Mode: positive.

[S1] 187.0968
1. 187.0967 / 66 precursor
2. 169.0862 / 5 C9H13O3+
3. 147.0653 / 17 C6H11O4+
4. 141.0911 / 8 C8H13O2+
5. 129.0547 / 72 C6H9O3+
6. 123.0805 / 4
7. 111.0442 / 100 C6H7O2+
8. 101.0598 / 98 C5H9O2+
9. 95.0856 / 6 C7H11+
10. 83.0493 / 30 C5H7O+
ID: Likely formula C9H14O4 ([M+H]+, ion C9H15O4+). Confidence 0.72. Retention time: 215 s.
Ranked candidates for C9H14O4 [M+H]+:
- 2-methyl-1,4-dioxecane-5,10-dione, CC1COC(=O)CCCCC(=O)O1 17%
- 6-oxo-6-prop-2-enoxyhexanoic acid, C=CCOC(=O)CCCCC(=O)O 6%
- 2-ethyl-1,3-dioxonane-4,9-dione, CCC1OC(=O)CCCCC(=O)O1 4%
- 1,5-dioxacycloundecane-6,11-dione, O=C1CCCCC(=O)OCCCO1 3%
- not listed 70%

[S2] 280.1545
1. 280.1541 / 53 precursor
2. 221.0812 / 11 C12H13O4+
3. 144.1020 / 16 C7H14NO2+
4. 91.0543 / 8 C7H7+
5. 85.0286 / 100 C4H5O2+
ID: The ion is C15H22NO4+. Likely class: Fatty Acyls. Confidence 1.00. Retention time: 218 s.

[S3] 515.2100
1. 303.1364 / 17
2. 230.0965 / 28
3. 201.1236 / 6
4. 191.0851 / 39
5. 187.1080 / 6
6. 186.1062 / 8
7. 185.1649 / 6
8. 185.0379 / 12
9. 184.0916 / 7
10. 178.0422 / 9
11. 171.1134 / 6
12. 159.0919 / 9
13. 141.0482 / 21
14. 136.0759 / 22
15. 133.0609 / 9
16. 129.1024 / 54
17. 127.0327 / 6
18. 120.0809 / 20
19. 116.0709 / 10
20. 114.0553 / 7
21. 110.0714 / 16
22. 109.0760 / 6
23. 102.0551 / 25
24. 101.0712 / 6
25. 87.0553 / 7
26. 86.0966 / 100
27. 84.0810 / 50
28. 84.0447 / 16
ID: No confident match or formula. Retention time: 226 s.

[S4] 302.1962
1. 302.1970 / 98 precursor
2. 285.1225 / 4
3. 243.1227 / 13 C12H19O5+
4. 159.1024 / 5 C8H15O3+
5. 159.0919 / 8
6. 145.0496 / 4
7. 144.1019 / 5 C7H14NO2+
8. 141.0910 / 3
9. 99.0805 / 100 C6H11O+
10. 86.0965 / 3
11. 85.0286 / 14 C4H5O2+
12. 81.0701 / 45 C6H9+
ID: The ion is C15H28NO5+. Confidence 1.00. Retention time: 228 s.

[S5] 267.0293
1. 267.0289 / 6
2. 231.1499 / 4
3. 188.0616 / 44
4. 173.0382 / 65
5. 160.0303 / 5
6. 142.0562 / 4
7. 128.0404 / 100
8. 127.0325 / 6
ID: No annotation. Retention time: 216 s.

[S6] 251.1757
1. 251.1760 / 100 precursor
2. 234.1126 / 4
3. 206.1178 / 4 C12H16NO2+
4. 151.1232 / 5 C9H15N2+
5. 150.1153 / 15 C9H14N2+•
6. 138.0915 / 27 C8H12NO+
7. 122.0967 / 3
8. 121.0649 / 36 C8H9O+
9. 120.0810 / 3
10. 105.0700 / 7 C8H9+
11. 89.0599 / 5
12. 86.0966 / 96 C5H12N+
ID: Likely formula C14H22N2O2 ([M+H]+, ion C14H23N2O2+). Likely class: Carboxylic acids and derivatives. Confidence 0.95. Retention time: 223 s.

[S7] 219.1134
1. 219.1134 / 12 precursor
2. 201.1024 / 17 C12H13N2O+
3. 177.1024 / 40 C10H13N2O+
4. 160.0758 / 100 C10H10NO+
5. 159.0919 / 68 C10H11N2+
6. 132.0808 / 5 C9H10N+
ID: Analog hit: C5:0 Serotonin | CCCCC(=O)NCCc1c[nH]c2ccc(O)cc12 | [M+H]+ | delta -42.0470 | -C3H6. Formula C12H14N2O2, [M+H]+. Retention time: 234 s.

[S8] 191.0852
1. 191.0851 / 45 precursor
2. 174.0587 / 13 C7H12NO2S+
3. 149.0746 / 48 C5H13N2OS+
4. 132.0479 / 16 C5H10NOS+
5. 131.0638 / 11 C5H11N2S+
6. 120.0479 / 62 C4H10NOS+
7. 114.0551 / 100 C5H8NO2+
8. 114.0378 / 15 C5H8NS+
9. 103.0213 / 54 C4H7OS+
10. 102.0373 / 17 C4H8NS+
11. 95.0856 / 4 C7H11+
12. 78.0375 / 11 C2H8NS+
ID: The ion is C7H15N2O2S+. Likely class: Carboxylic acids and derivatives. Confidence 1.00. Retention time: 226 s.

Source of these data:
Source given for the study: environmental samples
Acquired on: Q Exactive
This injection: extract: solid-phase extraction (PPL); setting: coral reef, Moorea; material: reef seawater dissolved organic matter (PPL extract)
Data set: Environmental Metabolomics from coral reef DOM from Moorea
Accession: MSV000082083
